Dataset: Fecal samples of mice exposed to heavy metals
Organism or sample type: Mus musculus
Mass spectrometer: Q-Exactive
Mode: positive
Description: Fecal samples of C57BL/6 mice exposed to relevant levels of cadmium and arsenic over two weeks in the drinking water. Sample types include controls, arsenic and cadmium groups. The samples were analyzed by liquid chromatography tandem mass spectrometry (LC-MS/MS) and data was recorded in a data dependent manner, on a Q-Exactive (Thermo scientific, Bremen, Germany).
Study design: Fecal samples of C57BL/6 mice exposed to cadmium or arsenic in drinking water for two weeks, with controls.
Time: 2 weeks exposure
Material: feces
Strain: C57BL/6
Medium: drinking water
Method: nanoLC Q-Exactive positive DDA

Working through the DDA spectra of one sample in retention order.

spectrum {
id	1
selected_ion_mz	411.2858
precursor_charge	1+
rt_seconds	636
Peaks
70.0660[999] [C4H8N+]
72.0817[511] [C4H10N+]
81.0707[358] [C6H9+]
84.0816[326] [C5H10N+]
85.0656[162] [C5H9O+]
86.0972[307] [C5H12N+]
87.0925[530] [C4H11N2+]
93.0706[151] [C7H9+]
95.0499[684] [C6H7O+]
95.0863[281] [C7H11+]
107.0861[198] [C8H11+]
109.0654[971] [C7H9O+]
109.1019[334] [C8H13+]
116.0712[196] [C5H10NO2+]
119.0860[123] [C9H11+]
120.0813[233] [C8H10N+]
121.1017[313] [C9H13+]
123.1173[342] [C9H15+]
127.0759[119] [C7H11O2+]
129.1027[194] [C6H13N2O+]
133.1017[117] [C10H13+]
135.0808[112] [C9H11O+]
135.1172[191] [C10H15+]
137.0965[124] [C9H13O+]
137.1330[245] [C10H17+]
140.0711[163] [C7H10NO2+]
147.1174[182] [C11H15+]
149.1329[121] [C11H17+]
215.1800[113] [C16H23+]
303.2332[169] [C20H31O2+]
321.2440[119] [C20H33O3+]
328.2282[181] [C21H30NO2+]
357.2546[317] [C22H33N2O2+]
375.2653[660] [C22H35N2O3+]
393.2765[763] [C22H37N2O4+]
411.2916[335] [C22H39N2O5+ (precursor)]
}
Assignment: Likely formula C22H38N2O5 ([M+H]+, ion C22H39N2O5+). Estimated probability 0.87.

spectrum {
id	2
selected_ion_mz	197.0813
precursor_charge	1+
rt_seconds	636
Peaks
65.0395[65] [C5H5+]
73.0293[289] [C3H5O2+]
81.0707[48] [C6H9+]
84.0816[46]
85.0293[47] [C4H5O2+]
91.0550[53] [C7H7+]
93.0344[51] [C6H5O+]
95.0500[65] [C6H7O+]
95.0863[76] [C7H11+]
97.0656[62] [C6H9O+]
105.0705[63] [C8H9+]
107.0862[47] [C8H11+]
109.1019[60] [C8H13+]
110.0370[43]
111.0447[80] [C6H7O2+]
112.1127[126]
119.0861[53] [C9H11+]
123.0810[47] [C8H11O+]
125.0603[344] [C7H9O2+]
129.1392[151]
133.0655[59] [C9H9O+]
133.1018[75]
137.0603[62] [C8H9O2+]
137.0966[133]
139.0759[81] [C8H11O2+]
141.0551[81] [C7H9O3+]
151.0395[999] [C8H7O3+]
151.0754[99] [C9H11O2+]
151.1121[50]
155.1184[53]
161.0965[59]
169.0500[55] [C8H9O4+]
179.0709[441] [C10H11O3+]
179.1065[85]
191.0709[230]
197.0811[138] [C10H13O4+ (precursor)]
}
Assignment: Likely formula C10H12O4 ([M+H]+, ion C10H13O4+). Estimated probability 0.92.
Ranked candidates for C10H12O4 [M+H]+: beta-Hydroxypropiovanillone, COc1cc(C(=O)CCO)ccc1O (44%); 3-hydroxy-1-(3-hydroxy-4-methoxyphenyl)propan-1-one, COc1ccc(C(=O)CCO)cc1O (3%); something else (53%)

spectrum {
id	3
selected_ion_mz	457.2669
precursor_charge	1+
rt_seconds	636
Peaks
70.0660[572] [C4H8N+]
72.0817[97] [C4H10N+]
84.0452[34]
84.0816[144] [C5H10N+]
86.0972[272] [C5H12N+]
110.0719[59] [C5H8N3+]
114.0669[37]
116.0712[131] [C5H10NO2+]
120.0813[577] [C8H10N+]
128.0710[33]
129.1028[80] [C6H13N2O+]
130.0867[44] [C6H12NO2+]
136.0398[74] [C7H6NO2+]
136.0764[35]
182.0820[61] [C9H12NO3+]
183.1498[42] [C10H19N2O+]
201.1241[240] [C9H17N2O3+]
229.1221[88]
229.1552[999] [C11H21N2O3+]
277.1190[30]
329.1501[37]
}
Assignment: Likely formula C21H36N4O7 ([M+H]+, ion C21H37N4O7+). Estimated probability 0.94.

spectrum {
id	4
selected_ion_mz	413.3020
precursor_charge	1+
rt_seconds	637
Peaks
70.0661[511] [C4H8N+]
72.0817[992] [C4H10N+]
84.0452[60] [C4H6NO+]
84.0816[342] [C5H10N+]
86.0972[306] [C5H12N+]
95.0863[59] [C7H11+]
99.0813[68] [C6H11O+]
110.0720[119]
113.0968[103] [C7H13O+]
114.0669[65]
116.0712[189] [C5H10NO2+]
120.0814[137] [C8H10N+]
129.1028[136] [C6H13N2O+]
130.0868[65] [C6H12NO2+]
161.0601[61] [C10H9O2+]
175.0757[75] [C11H11O2+]
177.0912[94] [C11H13O2+]
201.0916[126] [C13H13O2+]
206.1184[58] [C12H16NO2+]
229.1562[77] [C11H21N2O3+]
243.1753[119]
248.1655[81]
253.1599[70]
261.1861[97]
265.1917[90] [C15H25N2O2+]
271.1702[288]
288.1969[111]
289.1808[300]
306.2078[71]
342.2441[279] [C22H32NO2+]
359.2705[365] [C22H35N2O2+]
360.2541[469] [C22H34NO3+]
377.2810[872] [C22H37N2O3+]
378.2641[121]
395.2920[999] [C22H39N2O4+]
413.3042[356] [C22H41N2O5+ (precursor)]
}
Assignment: Likely formula C22H40N2O5 ([M+H]+, ion C22H41N2O5+). Estimated probability 0.92.

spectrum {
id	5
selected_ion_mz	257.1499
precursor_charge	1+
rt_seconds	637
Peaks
70.0660[205] [C4H8N+]
72.0817[92] [C4H10N+]
101.0604[56]
114.0920[222] [C6H12NO+]
116.0711[999] [C5H10NO2+]
129.0552[55]
137.0602[43]
142.0868[40]
149.0966[87] [C10H13O+]
155.0708[37]
175.1122[57]
193.1231[37]
}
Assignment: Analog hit: Leucylproline | CC(C)CC(N)C(=O)N1CCCC1C(=O)O | [M+H]+ | delta +27.9949 | +CO. So [M+H]+ of C12H20N2O4. The formula is firmer than the structure.

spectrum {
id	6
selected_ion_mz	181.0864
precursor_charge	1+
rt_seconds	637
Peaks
57.0345[52] [C3H5O+]
69.0345[79] [C4H5O+]
79.0551[252] [C6H7+]
81.0344[210] [C5H5O+]
81.0709[66] [C6H9+]
83.0501[93] [C5H7O+]
85.0292[139] [C4H5O2+]
91.0549[151] [C7H7+]
93.0706[259] [C7H9+]
95.0499[102] [C6H7O+]
95.0861[51] [C7H11+]
99.0448[276] [C5H7O2+]
105.0706[112] [C8H9+]
107.0500[117] [C7H7O+]
107.0862[275] [C8H11+]
109.0652[73] [C7H9O+]
111.0448[67] [C6H7O2+]
111.0813[60] [C7H11O+]
113.0240[224] [C5H5O3+]
117.0705[139] [C9H9+]
121.0654[216] [C8H9O+]
121.1018[183]
123.0811[117] [C8H11O+]
127.0398[61] [C6H7O3+]
135.0452[83] [C8H7O2+]
135.0809[999] [C9H11O+]
135.0920[290]
135.1172[71]
136.0759[65]
139.0395[121] [C7H7O3+]
139.0759[102] [C8H11O2+]
163.0400[178]
163.0754[152] [C10H11O2+]
163.0872[237]
163.1114[89]
181.0858[641] [C10H13O3+ (precursor)]
}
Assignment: Composition C10H13O3+; not identified further. Estimated probability 1.00.

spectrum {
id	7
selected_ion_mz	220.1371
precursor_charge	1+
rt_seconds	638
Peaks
55.0552[78] [C4H7+]
61.0117[191] [C2H5S+]
67.0551[40]
69.0344[43] [C4H5O+]
81.0708[48] [C6H9+]
83.0863[176] [C6H11+]
84.0816[47] [C5H10N+]
97.1019[631] [C7H13+]
107.0862[117] [C8H11+]
115.0583[62] [C6H11S+]
121.1015[34]
125.0966[999] [C8H13O+]
143.1071[275] [C8H15O2+]
149.0967[49]
167.1073[77]
174.1273[30]
203.1107[653] [C10H19O2S+]
220.1338[38]
}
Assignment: Composition C10H22NO2S+; not identified further. Class: Lactones. Estimated probability 0.96.

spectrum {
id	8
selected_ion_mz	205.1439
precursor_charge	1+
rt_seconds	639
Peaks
67.0552[132] [C5H7+]
69.0708[68] [C5H9+]
71.0501[150] [C4H7O+]
81.0708[160] [C6H9+]
84.0816[94]
85.0657[182] [C5H9O+]
87.0448[371] [C4H7O2+]
91.0550[171] [C7H7+]
93.0707[143] [C7H9+]
95.0867[69] [C7H11+]
99.0448[173] [C5H7O2+]
105.0706[208] [C8H9+]
107.0862[287] [C8H11+]
109.0656[70] [C7H9O+]
109.1019[541] [C8H13+]
113.9642[82]
121.0655[123] [C8H9O+]
123.0813[94] [C8H11O+]
123.1174[129] [C9H15+]
125.0968[91] [C8H13O+]
133.1018[999] [C10H13+]
144.0816[59]
145.1014[65]
146.0606[280]
149.0239[137]
151.0763[62]
151.1123[657] [C10H15O+]
159.0808[64]
159.1173[67]
163.1124[69]
169.1228[208] [C10H17O2+]
174.0188[92]
178.0506[323]
183.0241[62]
188.0349[246]
188.0714[446]
}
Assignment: Likely formula C10H20O4 ([M+H]+, ion C10H21O4+). Estimated probability 0.93.

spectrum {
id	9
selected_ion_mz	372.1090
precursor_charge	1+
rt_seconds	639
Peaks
84.0816[38]
86.0972[61]
146.0605[999] [C9H8NO+]
165.0551[194] [C9H9O3+]
172.0399[45] [C10H6NO2+]
191.0345[243] [C10H7O4+]
209.0451[185] [C10H9O5+]
266.0822[44] [C16H12NO3+]
290.0822[34]
292.0978[44] [C18H14NO3+]
294.0771[44] [C17H12NO4+]
295.0849[74]
308.0930[33]
318.0771[56] [C19H12NO4+]
336.0879[85] [C19H14NO5+]
}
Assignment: Likely formula C19H17NO7 ([M+H]+, ion C19H18NO7+). Estimated probability 0.80.

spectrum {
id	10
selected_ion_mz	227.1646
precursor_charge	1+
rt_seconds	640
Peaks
81.0707[211] [C6H9+]
93.0706[244] [C7H9+]
95.0499[667] [C6H7O+]
95.0863[186] [C7H11+]
97.0655[315] [C6H9O+]
99.0448[504] [C5H7O2+]
99.0812[294]
107.0862[363] [C8H11+]
109.0655[432] [C7H9O+]
109.1019[469] [C8H13+]
111.0447[191]
115.0760[421] [C6H11O2+]
119.0862[187] [C9H11+]
121.1018[454] [C9H13+]
123.0811[472] [C8H11O+]
123.1175[220] [C9H15+]
127.0758[232] [C7H11O2+]
131.0860[251] [C10H11+]
133.1017[999] [C10H13+]
135.0809[184]
139.1122[198] [C9H15O+]
145.1017[204]
147.1173[191] [C11H15+]
149.0967[380] [C10H13O+]
149.1329[184] [C11H17+]
151.1123[291] [C10H15O+]
153.0916[733] [C9H13O2+]
163.1124[349] [C11H15O+]
169.0866[354]
173.1332[506] [C13H17+]
181.0506[230]
181.0865[263]
191.1077[392]
191.1438[534] [C13H19O+]
209.1181[413]
209.1543[554] [C13H21O2+]
}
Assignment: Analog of 7-methylidene-10-oxo-4-propan-2-ylundec-5-enoic acid (C=C(C=CC(CCC(=O)O)C(C)C)CCC(C)=O); mass difference -26.0157, -C2H2. So [M+H]+ of C13H22O3. The link is tentative.

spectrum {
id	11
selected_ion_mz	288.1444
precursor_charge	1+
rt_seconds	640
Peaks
76.0402[98] [C2H6NO2+]
84.0816[62] [C5H10N+]
86.0973[38]
93.0706[111] [C7H9+]
97.0656[52] [C6H9O+]
99.0448[54] [C5H7O2+]
102.0557[39]
105.0706[48] [C8H9+]
107.0863[96] [C8H11+]
109.1018[32]
116.0712[43] [C5H10NO2+]
121.0654[60] [C8H9O+]
121.1018[103] [C9H13+]
131.0860[46] [C10H11+]
133.1016[31]
135.0810[47] [C9H11O+]
137.0602[48] [C8H9O2+]
139.0759[138] [C8H11O2+]
149.0966[806] [C10H13O+]
151.1122[49] [C10H15O+]
157.0865[64] [C8H13O3+]
167.1073[77] [C10H15O2+]
177.0916[999] [C11H13O2+]
195.1024[211] [C11H15O3+]
196.0968[31]
198.0487[31]
213.1129[271] [C11H17O4+]
214.1080[126] [C10H16NO4+]
224.1290[65] [C12H18NO3+]
252.1239[44] [C13H18NO4+]
269.2315[60]
}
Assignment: Likely formula C13H21NO6 ([M+H]+, ion C13H22NO6+). Class: Carboxylic acids and derivatives. Estimated probability 0.94.

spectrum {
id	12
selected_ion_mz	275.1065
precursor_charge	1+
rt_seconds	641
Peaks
70.0660[178] [C4H8N+]
104.0535[216] [C4H10NS+]
114.0556[38]
116.0711[999] [C5H10NO2+]
142.0503[48] [C6H8NO3+]
160.0609[64] [C6H10NO4+]
}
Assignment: Likely formula C11H18N2O4S ([M+H]+, ion C11H19N2O4S+). Class: Carboxylic acids and derivatives. Estimated probability 0.99.
Ranked candidates for C11H18N2O4S [M+H]+: CSCCC(NC=O)C(=O)N1CCCC1C(=O)O (in silico) (23%); something else (77%)
